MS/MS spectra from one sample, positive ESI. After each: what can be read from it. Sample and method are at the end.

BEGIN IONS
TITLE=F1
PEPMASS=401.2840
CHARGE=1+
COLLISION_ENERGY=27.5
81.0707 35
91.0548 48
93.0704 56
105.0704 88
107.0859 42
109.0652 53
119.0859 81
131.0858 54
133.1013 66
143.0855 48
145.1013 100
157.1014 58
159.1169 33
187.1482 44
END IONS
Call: Level 4: C29H37O+.
Assigned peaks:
187.1482 C14H19+
159.1169 C12H15+
157.1014 C12H13+
145.1013 C11H13+
143.0855 C11H11+
133.1013 C10H13+
131.0858 C10H11+
119.0859 C9H11+
109.0652 C7H9O+
107.0859 C8H11+
105.0704 C8H9+
93.0704 C7H9+
91.0548 C7H7+
81.0707 C6H9+

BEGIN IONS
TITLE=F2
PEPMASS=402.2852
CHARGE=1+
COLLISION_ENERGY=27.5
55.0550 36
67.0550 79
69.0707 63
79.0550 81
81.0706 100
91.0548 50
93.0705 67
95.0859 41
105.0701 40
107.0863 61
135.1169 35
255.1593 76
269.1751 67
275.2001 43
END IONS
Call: C21H40NO6+; most likely C21H36O6 as [M+NH4]+. No structure assigned.
Assigned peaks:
269.1751 C15H25O4+
255.1593 C14H23O4+
135.1169 C10H15+
107.0863 C8H11+
105.0701 C8H9+
95.0859 C7H11+
93.0705 C7H9+
91.0548 C7H7+
81.0706 C6H9+
79.0550 C6H7+
69.0707 C5H9+
67.0550 C5H7+
55.0550 C4H7+

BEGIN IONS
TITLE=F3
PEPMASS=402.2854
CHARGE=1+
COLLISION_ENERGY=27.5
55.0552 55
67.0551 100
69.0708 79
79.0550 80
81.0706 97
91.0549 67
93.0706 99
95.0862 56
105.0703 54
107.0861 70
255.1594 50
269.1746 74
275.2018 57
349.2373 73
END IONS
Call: C21H40NO6+; most likely C21H36O6 as [M+NH4]+. No structure assigned.
Assigned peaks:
349.2373 C21H33O4+
275.2018 C18H27O2+
269.1746 C15H25O4+
255.1594 C14H23O4+
107.0861 C8H11+
105.0703 C8H9+
95.0862 C7H11+
93.0706 C7H9+
91.0549 C7H7+
81.0706 C6H9+
79.0550 C6H7+
69.0708 C5H9+
67.0551 C5H7+
55.0552 C4H7+

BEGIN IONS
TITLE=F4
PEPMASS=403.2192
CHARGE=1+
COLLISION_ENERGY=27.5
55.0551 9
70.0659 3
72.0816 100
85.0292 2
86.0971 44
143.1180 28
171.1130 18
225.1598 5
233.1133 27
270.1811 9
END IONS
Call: C17H31N4O7+; most likely C17H30N4O7 as [M+H]+. No structure assigned.
Structure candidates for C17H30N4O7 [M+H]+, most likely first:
CC(C)CC(NC(=O)CN)C(=O)NC(C(=O)NC(CC(=O)O)C(=O)O)C(C)C (in silico) (0.07)
CCC(C)C(NC(=O)CN)C(=O)NC(C(=O)NC(CC(=O)O)C(=O)O)C(C)C (in silico) (0.04)
not listed (0.89)
Assigned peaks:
270.1811 C13H24N3O3+
233.1133 C9H17N2O5+
225.1598 C12H21N2O2+
171.1130 C8H15N2O2+
143.1180 C7H15N2O+
86.0971 C5H12N+
72.0816 C4H10N+
55.0551 C4H7+

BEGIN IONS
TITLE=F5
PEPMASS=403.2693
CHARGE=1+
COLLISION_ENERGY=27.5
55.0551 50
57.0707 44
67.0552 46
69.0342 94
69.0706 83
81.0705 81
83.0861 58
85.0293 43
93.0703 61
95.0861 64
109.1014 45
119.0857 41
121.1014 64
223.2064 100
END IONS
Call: Formula C21H38O7 ([M+H]+), rings plus double bonds: 3. No structure assigned.
Assigned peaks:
223.2064 C15H27O+
121.1014 C9H13+
119.0857 C9H11+
109.1014 C8H13+
95.0861 C7H11+
93.0703 C7H9+
85.0293 C4H5O2+
83.0861 C6H11+
81.0705 C6H9+
69.0706 C5H9+
69.0342 C4H5O+
67.0552 C5H7+
57.0707 C4H9+
55.0551 C4H7+

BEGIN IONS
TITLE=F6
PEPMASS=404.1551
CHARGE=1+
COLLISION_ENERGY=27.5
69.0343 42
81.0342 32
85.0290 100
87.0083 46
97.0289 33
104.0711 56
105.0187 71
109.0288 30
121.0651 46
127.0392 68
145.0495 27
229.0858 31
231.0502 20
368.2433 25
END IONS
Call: Ion formula C17H26NO10+; adduct and structure open.
Assigned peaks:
231.0502 C9H11O7+
229.0858 C14H13O3+
145.0495 C6H9O4+
127.0392 C6H7O3+
121.0651 C8H9O+
109.0288 C6H5O2+
105.0187 C3H5O4+
97.0289 C5H5O2+
87.0083 C3H3O3+
85.0290 C4H5O2+
81.0342 C5H5O+
69.0343 C4H5O+

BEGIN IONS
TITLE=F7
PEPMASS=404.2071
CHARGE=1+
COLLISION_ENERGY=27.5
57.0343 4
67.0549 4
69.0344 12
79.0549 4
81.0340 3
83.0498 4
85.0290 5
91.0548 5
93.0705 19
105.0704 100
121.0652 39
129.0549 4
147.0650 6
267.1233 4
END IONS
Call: C22H30NO6+; most likely C22H26O6 as [M+NH4]+. No structure assigned.
Structure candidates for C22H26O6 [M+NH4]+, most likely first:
Cc1ccc(C2OC3COC(c4ccc(C)cc4)OC3C(C(O)CO)O2)cc1 (0.47)
Cc1ccc(C2OCC(C(O)C(O)C3COC(c4ccc(C)cc4)O3)O2)cc1 (0.09)
Cc1ccccc1C1OC2COC(c3ccccc3C)OC2C(C(O)CO)O1 (0.04)
Cc1ccc(C2OCC(C3OC(c4ccc(C)cc4)OC3C(O)CO)O2)cc1 (0.03)
not listed (0.37)
Assigned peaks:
267.1233 C14H19O5+
147.0650 C6H11O4+
129.0549 C6H9O3+
121.0652 C8H9O+
105.0704 C8H9+
93.0705 C7H9+
91.0548 C7H7+
85.0290 C4H5O2+
83.0498 C5H7O+
79.0549 C6H7+
69.0344 C4H5O+

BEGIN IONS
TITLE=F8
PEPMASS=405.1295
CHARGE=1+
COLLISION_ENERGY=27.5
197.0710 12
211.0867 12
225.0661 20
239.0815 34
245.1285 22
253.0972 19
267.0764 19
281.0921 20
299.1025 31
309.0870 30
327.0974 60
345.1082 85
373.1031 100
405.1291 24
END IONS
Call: C19H21N2O8+; most likely C19H20N2O8 as [M+H]+. No structure assigned.
Assigned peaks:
405.1291 C19H21N2O8+ (precursor)
373.1031 C18H17N2O7+
345.1082 C17H17N2O6+
327.0974 C17H15N2O5+
309.0870 C17H13N2O4+
299.1025 C16H15N2O4+
281.0921 C16H13N2O3+
267.0764 C15H11N2O3+
253.0972 C15H13N2O2+
245.1285 C14H17N2O2+
239.0815 C14H11N2O2+
225.0661 C13H9N2O2+
211.0867 C13H11N2O+
197.0710 C12H9N2O+

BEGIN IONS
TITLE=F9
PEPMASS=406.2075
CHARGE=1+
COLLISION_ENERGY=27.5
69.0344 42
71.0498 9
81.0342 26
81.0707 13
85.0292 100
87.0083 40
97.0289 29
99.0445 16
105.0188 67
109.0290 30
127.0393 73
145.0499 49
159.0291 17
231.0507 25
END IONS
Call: C18H32NO9+; most likely C18H28O9 as [M+NH4]+. No structure assigned.
Assigned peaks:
231.0507 C9H11O7+
159.0291 C6H7O5+
145.0499 C6H9O4+
127.0393 C6H7O3+
109.0290 C6H5O2+
105.0188 C3H5O4+
99.0445 C5H7O2+
97.0289 C5H5O2+
87.0083 C3H3O3+
85.0292 C4H5O2+
81.0707 C6H9+
81.0342 C5H5O+
71.0498 C4H7O+
69.0344 C4H5O+

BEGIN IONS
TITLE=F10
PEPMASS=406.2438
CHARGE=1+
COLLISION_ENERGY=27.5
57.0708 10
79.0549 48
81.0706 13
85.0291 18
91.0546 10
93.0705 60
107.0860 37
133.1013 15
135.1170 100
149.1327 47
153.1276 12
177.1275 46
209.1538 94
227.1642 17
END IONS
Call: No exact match. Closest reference: 2-[2-[(Z)-pent-2-enyl]-3-[3,4,5-trihydroxy-6-(hydroxymethyl)oxan-2-yl]oxycyclopentyl]acetic acid, CCC=CCC1C(CC(=O)O)CCC1OC1OC(CO)C(O)C(O)C1O ([M+NH4]+ 392.2279), shifted by +14.0157 (+CH2). 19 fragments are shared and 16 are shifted. Likely C19H32O8, observed as [M+NH4]+. Most simply one more CH2 (methylated form or homolog), position undetermined. The formula is firmer than the structure.
Assigned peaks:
227.1642 C13H23O3+
209.1538 C13H21O2+
177.1275 C12H17O+
153.1276 C10H17O+
149.1327 C11H17+
135.1170 C10H15+
133.1013 C10H13+
107.0860 C8H11+
93.0705 C7H9+
91.0546 C7H7+
85.0291 C4H5O2+
81.0706 C6H9+
79.0549 C6H7+
57.0708 C4H9+

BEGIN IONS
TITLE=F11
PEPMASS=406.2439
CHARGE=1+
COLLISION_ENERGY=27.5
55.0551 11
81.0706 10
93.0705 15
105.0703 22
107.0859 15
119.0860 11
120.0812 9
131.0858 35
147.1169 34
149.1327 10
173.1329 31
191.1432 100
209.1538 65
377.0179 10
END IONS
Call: Ion formula C19H36NO8+; adduct and structure open.
Assigned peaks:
209.1538 C13H21O2+
191.1432 C13H19O+
173.1329 C13H17+
149.1327 C11H17+
147.1169 C11H15+
131.0858 C10H11+
119.0860 C9H11+
107.0859 C8H11+
105.0703 C8H9+
93.0705 C7H9+
81.0706 C6H9+
55.0551 C4H7+

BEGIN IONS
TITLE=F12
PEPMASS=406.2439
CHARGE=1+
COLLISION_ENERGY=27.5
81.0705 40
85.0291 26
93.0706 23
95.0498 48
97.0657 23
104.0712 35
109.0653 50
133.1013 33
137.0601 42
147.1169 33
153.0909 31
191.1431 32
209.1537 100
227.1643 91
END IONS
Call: Ion formula C19H36NO8+; adduct and structure open.
Assigned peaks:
227.1643 C13H23O3+
209.1537 C13H21O2+
191.1431 C13H19O+
153.0909 C9H13O2+
147.1169 C11H15+
137.0601 C8H9O2+
133.1013 C10H13+
109.0653 C7H9O+
97.0657 C6H9O+
95.0498 C6H7O+
93.0706 C7H9+
85.0291 C4H5O2+
81.0705 C6H9+

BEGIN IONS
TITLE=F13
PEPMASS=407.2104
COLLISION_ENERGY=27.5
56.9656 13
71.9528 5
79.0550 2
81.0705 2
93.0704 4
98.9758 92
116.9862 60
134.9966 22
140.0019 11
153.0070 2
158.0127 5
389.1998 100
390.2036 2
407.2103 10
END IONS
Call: Unknown.

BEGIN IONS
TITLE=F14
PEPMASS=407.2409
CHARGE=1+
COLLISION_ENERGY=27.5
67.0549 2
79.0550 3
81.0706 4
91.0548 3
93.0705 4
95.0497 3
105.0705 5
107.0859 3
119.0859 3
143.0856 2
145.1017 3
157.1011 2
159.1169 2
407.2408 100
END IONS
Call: C21H36NaO6+; most likely C21H36O6 as [M+Na]+. No structure assigned.
Structure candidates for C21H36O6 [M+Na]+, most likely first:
CCCCCC(=O)OC1C=C(CO)C(O)(CO)C2(C)C(O)CCC(C)(C)C12 (0.22)
dihydrostemphyloxin I, CCC(CO)C1C(C)(O)C(=O)C2CC(C)(O)CC(C)C2C1(C)C(=O)CCO (0.06)
not listed (0.72)
Assigned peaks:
407.2408 C21H36NaO6+ (precursor)
159.1169 C12H15+
157.1011 C12H13+
145.1017 C11H13+
143.0856 C11H11+
119.0859 C9H11+
107.0859 C8H11+
105.0705 C8H9+
95.0497 C6H7O+
93.0705 C7H9+
91.0548 C7H7+
81.0706 C6H9+
79.0550 C6H7+
67.0549 C5H7+

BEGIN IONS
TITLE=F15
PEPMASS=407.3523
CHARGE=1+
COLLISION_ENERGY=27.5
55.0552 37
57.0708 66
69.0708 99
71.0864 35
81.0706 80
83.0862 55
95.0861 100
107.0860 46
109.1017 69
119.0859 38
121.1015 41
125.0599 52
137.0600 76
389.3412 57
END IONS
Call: Ion formula C26H47O3+; adduct and structure open.
Assigned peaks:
389.3412 C26H45O2+
137.0600 C8H9O2+
125.0599 C7H9O2+
121.1015 C9H13+
119.0859 C9H11+
109.1017 C8H13+
107.0860 C8H11+
95.0861 C7H11+
83.0862 C6H11+
81.0706 C6H9+
71.0864 C5H11+
69.0708 C5H9+
57.0708 C4H9+
55.0552 C4H7+

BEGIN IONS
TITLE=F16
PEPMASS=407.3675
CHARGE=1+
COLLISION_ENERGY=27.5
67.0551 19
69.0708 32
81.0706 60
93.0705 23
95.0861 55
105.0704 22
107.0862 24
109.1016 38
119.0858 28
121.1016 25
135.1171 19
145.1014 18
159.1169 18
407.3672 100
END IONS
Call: Ion formula C30H47+; adduct and structure open.
Assigned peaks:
407.3672 C30H47+ (precursor)
159.1169 C12H15+
145.1014 C11H13+
135.1171 C10H15+
121.1016 C9H13+
119.0858 C9H11+
109.1016 C8H13+
107.0862 C8H11+
105.0704 C8H9+
95.0861 C7H11+
93.0705 C7H9+
81.0706 C6H9+
69.0708 C5H9+
67.0551 C5H7+

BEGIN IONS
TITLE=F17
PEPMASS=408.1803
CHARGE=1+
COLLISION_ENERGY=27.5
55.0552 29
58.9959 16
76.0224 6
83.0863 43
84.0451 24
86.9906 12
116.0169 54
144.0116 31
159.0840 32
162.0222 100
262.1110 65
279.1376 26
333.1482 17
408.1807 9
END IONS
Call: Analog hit: S-hexyl-glutathione | CCCCCCSCC(NC(=O)CCC(N)C(=O)O)C(=O)NCC(=O)O | [M+H]+ | delta +15.9949 | +O. 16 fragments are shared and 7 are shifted. Likely C16H29N3O7S, observed as [M+H]+. Treat the relationship as a lead only.
Assigned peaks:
408.1807 C16H30N3O7S+ (precursor)
333.1482 C14H25N2O5S+
279.1376 C11H23N2O4S+
262.1110 C11H20NO4S+
162.0222 C5H8NO3S+
159.0840 C8H15OS+
144.0116 C5H6NO2S+
116.0169 C4H6NOS+
86.9906 C3H3OS+
84.0451 C4H6NO+
83.0863 C6H11+
76.0224 C2H6NS+
58.9959 C2H3S+
55.0552 C4H7+

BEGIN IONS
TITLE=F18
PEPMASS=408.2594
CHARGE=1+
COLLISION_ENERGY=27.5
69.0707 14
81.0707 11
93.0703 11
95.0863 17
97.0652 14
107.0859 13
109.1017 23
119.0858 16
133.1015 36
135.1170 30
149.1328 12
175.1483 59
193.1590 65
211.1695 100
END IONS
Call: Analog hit: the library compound | CC(=O)CCC1=C(C)C(OC2OC(CO)C(O)C(O)C2O)C(O)CC1(C)C | [M+NH4]+ | delta +2.0157 | +H2. (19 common, 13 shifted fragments) So [M+NH4]+ of C19H34O8. The formula is firmer than the structure.
Assigned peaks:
211.1695 C13H23O2+
193.1590 C13H21O+
175.1483 C13H19+
149.1328 C11H17+
135.1170 C10H15+
133.1015 C10H13+
119.0858 C9H11+
109.1017 C8H13+
107.0859 C8H11+
97.0652 C6H9O+
95.0863 C7H11+
93.0703 C7H9+
81.0707 C6H9+
69.0707 C5H9+

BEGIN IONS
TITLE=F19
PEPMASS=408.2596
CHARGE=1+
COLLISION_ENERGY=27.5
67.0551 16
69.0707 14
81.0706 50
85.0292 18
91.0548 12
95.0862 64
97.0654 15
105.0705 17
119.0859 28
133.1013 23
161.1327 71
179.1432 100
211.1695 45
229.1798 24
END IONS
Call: C19H38NO8+; most likely C19H34O8 as [M+NH4]+. No structure assigned.
Structure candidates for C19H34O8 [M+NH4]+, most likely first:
COC(=O)CCCCCCCC=CCCOC1OC(CO)C(O)C(O)C1O (in silico) (0.12)
not listed (0.88)
Assigned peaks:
229.1798 C13H25O3+
211.1695 C13H23O2+
179.1432 C12H19O+
161.1327 C12H17+
133.1013 C10H13+
119.0859 C9H11+
105.0705 C8H9+
97.0654 C6H9O+
95.0862 C7H11+
91.0548 C7H7+
85.0292 C4H5O2+
81.0706 C6H9+
69.0707 C5H9+
67.0551 C5H7+

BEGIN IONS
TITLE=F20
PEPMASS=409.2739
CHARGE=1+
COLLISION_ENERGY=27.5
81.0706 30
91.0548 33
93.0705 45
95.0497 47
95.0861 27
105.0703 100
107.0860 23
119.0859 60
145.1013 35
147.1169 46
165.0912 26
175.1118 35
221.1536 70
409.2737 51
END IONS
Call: Ion formula C27H37O3+; adduct and structure open.
Assigned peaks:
409.2737 C27H37O3+ (precursor)
221.1536 C14H21O2+
175.1118 C12H15O+
165.0912 C10H13O2+
147.1169 C11H15+
145.1013 C11H13+
119.0859 C9H11+
107.0860 C8H11+
105.0703 C8H9+
95.0861 C7H11+
95.0497 C6H7O+
93.0705 C7H9+
91.0548 C7H7+
81.0706 C6H9+

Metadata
Organism listed for the study: Calystegia hederacea
Instrument: Q Exactive
Title: Reference metabolome of Calystegia hederacea, several tissues, redundant spectra removed
